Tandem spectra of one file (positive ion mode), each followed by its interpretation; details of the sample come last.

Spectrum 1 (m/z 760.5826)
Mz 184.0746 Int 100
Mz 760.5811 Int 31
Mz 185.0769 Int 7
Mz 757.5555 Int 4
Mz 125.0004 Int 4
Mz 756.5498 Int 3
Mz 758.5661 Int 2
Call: Lipid: PC 34:1 (C42H82NO8P, [M+H]+). Elutes at 831 s.

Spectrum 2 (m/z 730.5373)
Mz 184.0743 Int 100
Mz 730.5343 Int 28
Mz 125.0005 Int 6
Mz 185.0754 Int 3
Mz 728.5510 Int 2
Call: phosphatidylcholine; PC 32:2; C40H76NO8P; [M+H]+. Only the total of carbons and double bonds is known. Elutes at 834 s.

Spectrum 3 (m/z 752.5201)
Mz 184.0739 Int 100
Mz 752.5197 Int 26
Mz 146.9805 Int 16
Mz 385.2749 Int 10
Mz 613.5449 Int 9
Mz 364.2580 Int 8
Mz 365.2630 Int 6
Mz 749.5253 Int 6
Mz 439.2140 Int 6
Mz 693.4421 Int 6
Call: Composition C40H76NNaO8P+; not identified further. Likely class: Glycerophospholipids. Another ion of the same compound would help confirm this. (p = 0.98). Elutes at 834 s.
Peak assignments: 752.5197 C40H76NNaO8P+ (precursor); 693.4421 C37H67NaO8P+

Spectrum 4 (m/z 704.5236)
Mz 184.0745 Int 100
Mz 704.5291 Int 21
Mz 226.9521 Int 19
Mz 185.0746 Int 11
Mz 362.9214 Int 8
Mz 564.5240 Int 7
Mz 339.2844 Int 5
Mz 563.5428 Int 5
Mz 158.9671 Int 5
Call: phosphatidylcholine; PC 30:1; C38H74NO8P; [M+H]+. Sum composition; the individual chains are not resolved. Elutes at 840 s.
Peak assignments: 704.5291 C38H75NO8P+ (precursor); 563.5428 C37H71O3+

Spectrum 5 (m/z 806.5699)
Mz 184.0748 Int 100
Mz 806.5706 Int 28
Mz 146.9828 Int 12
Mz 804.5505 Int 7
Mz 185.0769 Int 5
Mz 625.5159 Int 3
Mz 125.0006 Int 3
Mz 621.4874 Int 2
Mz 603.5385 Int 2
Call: C46H81NO8P+; most likely C46H80NO8P as [M+H]+. No structure assigned. Likely class: Glycerophospholipids. (p = 0.93). Elutes at 847 s.

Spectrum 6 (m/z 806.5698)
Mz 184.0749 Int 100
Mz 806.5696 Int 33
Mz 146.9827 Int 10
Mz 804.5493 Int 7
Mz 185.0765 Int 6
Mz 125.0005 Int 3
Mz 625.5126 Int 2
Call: C46H81NO8P+; most likely C46H80NO8P as [M+H]+. No structure assigned. Likely class: Glycerophospholipids. (p = 0.93). Elutes at 848 s.

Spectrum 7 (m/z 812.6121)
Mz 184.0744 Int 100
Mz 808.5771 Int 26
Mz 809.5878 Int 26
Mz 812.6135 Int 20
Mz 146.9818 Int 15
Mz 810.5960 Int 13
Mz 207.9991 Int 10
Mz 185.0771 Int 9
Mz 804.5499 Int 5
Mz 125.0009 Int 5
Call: C46H87NO8P+; most likely C46H86NO8P as [M+H]+. No structure assigned. Likely class: Glycerophospholipids. (p = 0.94). Elutes at 850 s.

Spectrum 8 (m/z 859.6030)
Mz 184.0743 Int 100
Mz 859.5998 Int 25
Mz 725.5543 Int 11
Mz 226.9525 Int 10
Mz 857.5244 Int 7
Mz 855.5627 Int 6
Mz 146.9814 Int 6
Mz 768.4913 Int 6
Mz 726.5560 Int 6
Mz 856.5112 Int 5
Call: No annotation. Elutes at 851 s.

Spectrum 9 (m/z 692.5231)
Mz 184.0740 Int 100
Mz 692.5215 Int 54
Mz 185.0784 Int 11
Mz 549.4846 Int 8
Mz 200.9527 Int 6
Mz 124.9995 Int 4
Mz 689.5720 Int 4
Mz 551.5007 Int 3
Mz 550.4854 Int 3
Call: phosphatidylcholine; PC 29:0; C37H74NO8P; [M+H]+. Elutes at 853 s.

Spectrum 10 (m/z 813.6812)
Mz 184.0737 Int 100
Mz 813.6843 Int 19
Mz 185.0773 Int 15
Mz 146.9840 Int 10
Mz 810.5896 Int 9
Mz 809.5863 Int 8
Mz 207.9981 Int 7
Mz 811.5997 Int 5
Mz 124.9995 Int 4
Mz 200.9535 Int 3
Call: C47H94N2O6P+; most likely C47H93N2O6P as [M+H]+. No structure assigned. Likely class: Sphingolipids. (p = 0.90). Elutes at 855 s.

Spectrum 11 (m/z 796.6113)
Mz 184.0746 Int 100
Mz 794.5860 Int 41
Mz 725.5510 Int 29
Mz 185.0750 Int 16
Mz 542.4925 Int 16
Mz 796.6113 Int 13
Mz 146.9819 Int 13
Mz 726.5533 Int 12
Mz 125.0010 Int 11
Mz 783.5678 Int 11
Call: Not annotated. Elutes at 856 s.

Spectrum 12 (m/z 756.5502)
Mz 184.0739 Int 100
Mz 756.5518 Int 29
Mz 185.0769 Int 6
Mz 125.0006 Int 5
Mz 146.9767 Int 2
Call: C42H79NO8P+; most likely C42H78NO8P as [M+H]+. No structure assigned. Likely class: Glycerophospholipids. (p = 0.98). Elutes at 861 s.

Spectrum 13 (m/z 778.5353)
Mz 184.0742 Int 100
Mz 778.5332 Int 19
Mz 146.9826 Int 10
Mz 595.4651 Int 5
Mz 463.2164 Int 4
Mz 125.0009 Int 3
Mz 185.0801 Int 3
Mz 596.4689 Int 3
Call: Composition C42H78NNaO8P+; not identified further. Likely class: Glycerophospholipids. Another ion of the same compound would help confirm this. (p = 0.96). Elutes at 911 s.

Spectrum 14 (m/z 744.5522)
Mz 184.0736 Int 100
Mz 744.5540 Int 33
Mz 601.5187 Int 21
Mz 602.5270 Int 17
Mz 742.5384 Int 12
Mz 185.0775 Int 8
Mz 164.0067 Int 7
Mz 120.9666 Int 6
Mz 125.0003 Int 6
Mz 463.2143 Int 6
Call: C41H79NO8P+; most likely C41H78NO8P as [M+H]+. No structure assigned. Likely class: Glycerophospholipids. (p = 0.97). Elutes at 921 s.
Peak assignments: 744.5540 C41H79NO8P+ (precursor); 602.5270 C35H73NO4P+

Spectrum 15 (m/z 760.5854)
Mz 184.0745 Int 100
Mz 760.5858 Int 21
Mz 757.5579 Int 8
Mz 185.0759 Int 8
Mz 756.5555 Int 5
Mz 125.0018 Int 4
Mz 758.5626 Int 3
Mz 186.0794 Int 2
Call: PC 34:1, C42H82NO8P, [M+H]+; phosphatidylcholine by its class-specific fragments. Only the total of carbons and double bonds is known. Elutes at 923 s.

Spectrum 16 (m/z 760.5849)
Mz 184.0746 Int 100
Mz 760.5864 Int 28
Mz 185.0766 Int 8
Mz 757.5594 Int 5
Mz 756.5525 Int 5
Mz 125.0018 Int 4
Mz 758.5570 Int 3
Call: [M+H]+ of PC 34:1, C42H82NO8P (rule-based lipid annotation). Sum composition; the individual chains are not resolved. Elutes at 925 s.

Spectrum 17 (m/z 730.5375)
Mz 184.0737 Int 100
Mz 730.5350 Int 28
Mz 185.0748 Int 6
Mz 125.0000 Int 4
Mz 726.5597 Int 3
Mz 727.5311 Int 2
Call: Level 3: PC 32:2 | C40H76NO8P | [M+H]+. Elutes at 926 s.

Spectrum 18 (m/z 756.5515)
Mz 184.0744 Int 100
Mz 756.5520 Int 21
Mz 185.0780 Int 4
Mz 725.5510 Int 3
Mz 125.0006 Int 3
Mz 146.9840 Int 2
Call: C42H79NO8P+; most likely C42H78NO8P as [M+H]+. No structure assigned. Likely class: Glycerophospholipids. (p = 0.98). Elutes at 938 s.

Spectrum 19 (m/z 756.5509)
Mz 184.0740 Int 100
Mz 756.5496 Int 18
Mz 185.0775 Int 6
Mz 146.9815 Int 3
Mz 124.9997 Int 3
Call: C42H79NO8P+; most likely C42H78NO8P as [M+H]+. No structure assigned. Likely class: Glycerophospholipids. (p = 0.98). Elutes at 939 s.

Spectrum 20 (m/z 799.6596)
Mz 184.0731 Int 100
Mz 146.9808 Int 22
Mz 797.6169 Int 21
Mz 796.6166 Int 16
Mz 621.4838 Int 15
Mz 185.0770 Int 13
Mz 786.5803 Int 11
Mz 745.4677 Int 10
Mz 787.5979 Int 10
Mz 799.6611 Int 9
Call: [M+H]+ of SM 41:2;O2, C46H91N2O6P. (p = 0.90). Elutes at 939 s.

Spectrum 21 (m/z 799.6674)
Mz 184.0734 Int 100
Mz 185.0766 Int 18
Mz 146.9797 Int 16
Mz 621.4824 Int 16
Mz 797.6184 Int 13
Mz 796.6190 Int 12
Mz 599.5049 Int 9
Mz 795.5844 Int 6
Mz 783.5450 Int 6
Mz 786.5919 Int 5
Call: [M+H]+ of SM 41:2;O2, C46H91N2O6P. (p = 0.91). Elutes at 940 s.

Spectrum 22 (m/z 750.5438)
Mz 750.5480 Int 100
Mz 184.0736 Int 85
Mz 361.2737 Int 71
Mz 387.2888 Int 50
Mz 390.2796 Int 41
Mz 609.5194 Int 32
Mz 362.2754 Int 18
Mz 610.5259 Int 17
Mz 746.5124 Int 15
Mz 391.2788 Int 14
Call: Composition C43H77NO7P+; not identified further. Likely class: Glycerophospholipids. (p = 1.00). Elutes at 943 s.
Peak assignments: 750.5480 C43H77NO7P+ (precursor); 387.2888 C25H39O3+; 361.2737 C23H37O3+

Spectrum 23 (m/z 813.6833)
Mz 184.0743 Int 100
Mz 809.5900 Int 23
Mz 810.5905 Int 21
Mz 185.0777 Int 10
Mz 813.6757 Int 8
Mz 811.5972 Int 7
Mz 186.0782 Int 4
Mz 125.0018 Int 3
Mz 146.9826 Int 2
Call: C47H94N2O6P+; most likely C47H93N2O6P as [M+H]+. No structure assigned. Likely class: Sphingolipids. (p = 0.94). Elutes at 944 s.

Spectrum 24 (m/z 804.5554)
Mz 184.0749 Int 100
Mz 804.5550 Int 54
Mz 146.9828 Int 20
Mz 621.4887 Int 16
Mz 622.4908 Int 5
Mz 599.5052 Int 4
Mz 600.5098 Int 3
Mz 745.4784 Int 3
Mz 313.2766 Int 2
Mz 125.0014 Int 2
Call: [M+H]+ of PC 38:7, C46H78NO8P. (p = 0.94). Elutes at 945 s.

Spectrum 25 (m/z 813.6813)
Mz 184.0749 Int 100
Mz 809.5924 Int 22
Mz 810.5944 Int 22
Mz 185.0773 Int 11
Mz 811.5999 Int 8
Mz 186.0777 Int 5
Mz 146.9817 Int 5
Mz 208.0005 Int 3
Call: C47H94N2O6P+; most likely C47H93N2O6P as [M+H]+. No structure assigned. Likely class: Sphingolipids. (p = 0.94). Elutes at 945 s.

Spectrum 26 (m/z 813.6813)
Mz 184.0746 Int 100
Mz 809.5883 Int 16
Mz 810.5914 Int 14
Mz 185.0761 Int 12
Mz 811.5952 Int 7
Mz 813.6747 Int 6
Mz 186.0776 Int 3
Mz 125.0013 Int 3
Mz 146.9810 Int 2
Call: C47H94N2O6P+; most likely C47H93N2O6P as [M+H]+. No structure assigned. Likely class: Sphingolipids. (p = 0.94). Elutes at 946 s.

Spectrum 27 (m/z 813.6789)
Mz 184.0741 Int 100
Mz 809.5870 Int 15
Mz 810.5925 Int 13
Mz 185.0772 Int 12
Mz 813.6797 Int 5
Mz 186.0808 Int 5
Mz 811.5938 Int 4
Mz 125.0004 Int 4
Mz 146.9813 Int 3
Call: C47H94N2O6P+; most likely C47H93N2O6P as [M+H]+. No structure assigned. Likely class: Sphingolipids. (p = 0.93). Elutes at 948 s.

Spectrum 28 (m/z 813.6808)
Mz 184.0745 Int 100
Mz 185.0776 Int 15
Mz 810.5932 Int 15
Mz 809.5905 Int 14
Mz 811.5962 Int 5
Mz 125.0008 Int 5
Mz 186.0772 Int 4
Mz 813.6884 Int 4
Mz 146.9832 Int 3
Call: C47H94N2O6P+; most likely C47H93N2O6P as [M+H]+. No structure assigned. Likely class: Sphingolipids. (p = 0.94). Elutes at 949 s.

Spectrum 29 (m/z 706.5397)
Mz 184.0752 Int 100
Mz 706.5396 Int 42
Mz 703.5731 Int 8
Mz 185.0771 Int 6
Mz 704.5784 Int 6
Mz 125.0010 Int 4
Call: Level 3: PC 30:0 | C38H76NO8P | [M+H]+. Sum composition; the individual chains are not resolved. Elutes at 952 s.

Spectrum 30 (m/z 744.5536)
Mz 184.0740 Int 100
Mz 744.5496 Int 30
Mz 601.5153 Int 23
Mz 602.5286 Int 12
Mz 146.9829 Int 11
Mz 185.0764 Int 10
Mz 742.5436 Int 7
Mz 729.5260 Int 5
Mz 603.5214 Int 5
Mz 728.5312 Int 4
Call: C41H79NO8P+; most likely C41H78NO8P as [M+H]+. No structure assigned. Likely class: Glycerophospholipids. (p = 0.97). Elutes at 954 s.
Peak assignments: 728.5312 C40H75NO8P+; 602.5286 C35H73NO4P+

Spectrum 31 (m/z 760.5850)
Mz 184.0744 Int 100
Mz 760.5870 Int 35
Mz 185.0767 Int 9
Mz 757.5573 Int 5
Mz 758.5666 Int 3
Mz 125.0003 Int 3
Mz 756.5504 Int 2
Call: PC 34:1, C42H82NO8P, [M+H]+; phosphatidylcholine by its class-specific fragments. Elutes at 955 s.

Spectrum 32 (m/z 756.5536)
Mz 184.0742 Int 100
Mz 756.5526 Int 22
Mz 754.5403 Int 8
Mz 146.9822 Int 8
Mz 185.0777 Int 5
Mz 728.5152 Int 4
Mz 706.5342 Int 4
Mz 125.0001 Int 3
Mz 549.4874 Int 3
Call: C42H79NO8P+; most likely C42H78NO8P as [M+H]+. No structure assigned. Likely class: Glycerophospholipids. (p = 0.96). Elutes at 955 s.

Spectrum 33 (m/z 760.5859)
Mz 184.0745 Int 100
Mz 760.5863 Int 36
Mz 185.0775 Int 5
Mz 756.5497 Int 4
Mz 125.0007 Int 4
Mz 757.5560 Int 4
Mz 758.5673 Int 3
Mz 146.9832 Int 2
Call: C42H83NO8P+; most likely C42H82NO8P as [M+H]+. No structure assigned. Likely class: Glycerophospholipids. (p = 0.96). Elutes at 956 s.

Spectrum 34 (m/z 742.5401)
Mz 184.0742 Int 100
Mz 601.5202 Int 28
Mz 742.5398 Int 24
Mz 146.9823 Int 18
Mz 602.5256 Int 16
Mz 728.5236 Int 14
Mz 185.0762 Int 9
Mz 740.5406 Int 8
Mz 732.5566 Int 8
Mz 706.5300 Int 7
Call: Composition C41H77NO8P+; not identified further. Likely class: Glycerophospholipids. (p = 0.99). Elutes at 956 s.
Peak assignments: 742.5398 C41H77NO8P+ (precursor); 728.5236 C40H75NO8P+; 602.5256 C35H73NO4P+; 601.5202 C39H69O4+

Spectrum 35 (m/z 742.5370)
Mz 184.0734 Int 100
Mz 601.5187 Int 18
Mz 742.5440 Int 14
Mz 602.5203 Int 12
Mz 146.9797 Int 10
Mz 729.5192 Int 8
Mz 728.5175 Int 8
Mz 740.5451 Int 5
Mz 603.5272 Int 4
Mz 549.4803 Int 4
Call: Composition C41H77NO8P+; not identified further. Likely class: Glycerophospholipids. (p = 0.99). Elutes at 958 s.
Peak assignments: 742.5440 C41H77NO8P+ (precursor); 602.5203 C38H68NO4+; 601.5187 C39H69O4+

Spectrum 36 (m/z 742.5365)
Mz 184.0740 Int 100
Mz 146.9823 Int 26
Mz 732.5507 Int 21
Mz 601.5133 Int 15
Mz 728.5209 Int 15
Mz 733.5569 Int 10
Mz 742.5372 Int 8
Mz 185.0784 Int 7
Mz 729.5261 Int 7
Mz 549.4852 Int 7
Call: Composition C41H77NO8P+; not identified further. Likely class: Glycerophospholipids. (p = 0.94). Elutes at 966 s.
Peak assignments: 728.5209 C40H75NO8P+

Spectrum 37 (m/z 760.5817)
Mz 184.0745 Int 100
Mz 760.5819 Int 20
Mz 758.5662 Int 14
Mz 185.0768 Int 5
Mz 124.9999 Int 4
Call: Fragments are those of a phosphatidylcholine. Mass fits PC 34:1, C42H82NO8P, as [M+H]+. Elutes at 967 s.

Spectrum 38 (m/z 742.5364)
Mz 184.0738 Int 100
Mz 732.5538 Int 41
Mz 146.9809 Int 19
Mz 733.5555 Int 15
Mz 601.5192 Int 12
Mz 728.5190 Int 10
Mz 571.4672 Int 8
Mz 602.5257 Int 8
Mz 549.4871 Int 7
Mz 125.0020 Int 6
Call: Composition C41H77NO8P+; not identified further. Likely class: Glycerophospholipids. (p = 0.94). Elutes at 969 s.
Peak assignments: 728.5190 C40H75NO8P+; 602.5257 C35H73NO4P+; 601.5192 C39H69O4+

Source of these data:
Species: Homo sapiens
MS platform: maXis
Extract: ethyl acetate:methanol:water 2:2:1
Material: lung tissue
Clinical group: cystic fibrosis
Dataset: Cystic Fibrosis Human lung tissue
